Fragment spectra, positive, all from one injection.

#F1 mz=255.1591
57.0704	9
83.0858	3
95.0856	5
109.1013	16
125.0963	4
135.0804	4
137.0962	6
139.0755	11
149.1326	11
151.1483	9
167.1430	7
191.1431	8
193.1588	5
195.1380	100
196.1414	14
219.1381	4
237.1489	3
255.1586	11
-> Ion formula C14H23O4+; adduct and structure open. It comes off at 4.2 min.
Peak formulas, by exact mass: 57.0704 C4H9+; 95.0856 C7H11+; 109.1013 C8H13+; 125.0963 C8H13O+; 135.0804 C9H11O+; 137.0962 C9H13O+; 139.0755 C8H11O2+; 149.1326 C11H17+; 151.1483 C11H19+; 167.1430 C11H19O+ (loss of C3H4O3); 191.1431 C13H19O+ (loss of CH2O2 + H2O); 193.1588 C13H21O+ (loss of CH2O3); 195.1380 C12H19O2+ (loss of C2H4O2); 219.1381 C14H19O2+ (loss of 2 H2O); 255.1586 precursor

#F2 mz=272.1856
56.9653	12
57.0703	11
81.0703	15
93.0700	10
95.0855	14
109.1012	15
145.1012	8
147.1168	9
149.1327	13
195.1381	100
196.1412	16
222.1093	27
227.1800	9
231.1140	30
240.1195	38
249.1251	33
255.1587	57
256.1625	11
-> Likely formula C14H22O4 ([M+NH4]+, ion C14H26NO4+). It comes off at 4.2 min.
Peak formulas, by exact mass: 57.0703 C4H9+; 81.0703 C6H9+; 93.0700 C7H9+; 95.0855 C7H11+; 109.1012 C8H13+; 145.1012 C11H13+; 147.1168 C11H15+; 149.1327 C11H17+; 195.1381 C12H19O2+ (loss of C2H7NO2); 255.1587 C14H23O4+ (loss of NH3)

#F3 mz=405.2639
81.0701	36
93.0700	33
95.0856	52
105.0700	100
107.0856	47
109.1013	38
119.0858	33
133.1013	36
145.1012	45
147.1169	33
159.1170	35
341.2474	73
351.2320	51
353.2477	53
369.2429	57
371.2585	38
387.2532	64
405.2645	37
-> Likely formula C24H36O5 ([M+H]+, ion C24H37O5+). It comes off at 4.2 min.
Peak formulas, by exact mass: 81.0701 C6H9+; 93.0700 C7H9+; 95.0856 C7H11+; 105.0700 C8H9+; 107.0856 C8H11+; 109.1013 C8H13+; 119.0858 C9H11+; 133.1013 C10H13+; 145.1012 C11H13+; 147.1169 C11H15+; 159.1170 C12H15+; 341.2474 C23H33O2+ (loss of CH2O2 + H2O); 351.2320 C24H31O2+ (loss of 3 H2O); 369.2429 C24H33O3+ (loss of 2 H2O); 387.2532 C24H35O4+ (loss of H2O); 405.2645 precursor
Candidates for C24H36O5 [M+H]+, with the chance of each: 6,7-diketolithocholic acid, CC(CCC(=O)O)C1CCC2C3C(=O)C(=O)C4CC(O)CCC4(C)C3CCC12C, p=5%; CC(CCC(=O)O)C1CCC2C3CCC4CC(O)C(=O)C(=O)C4(C)C3CCC12C, p=4%; 2beta,3beta-Dihydroxy-6-oxo-5alpha-chol-7-en-24-oic acid, CC(CCC(=O)O)C1CCC2C3=CC(=O)C4CC(O)C(O)CC4(C)C3CCC21C, p=4%; other, p=87%

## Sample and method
Organism: Rattus norvegicus
Instrument: Q Exactive
Study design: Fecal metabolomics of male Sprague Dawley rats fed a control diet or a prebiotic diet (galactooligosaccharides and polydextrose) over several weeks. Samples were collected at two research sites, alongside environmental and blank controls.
Sample: material: feces
Data set: ONR RatStudy
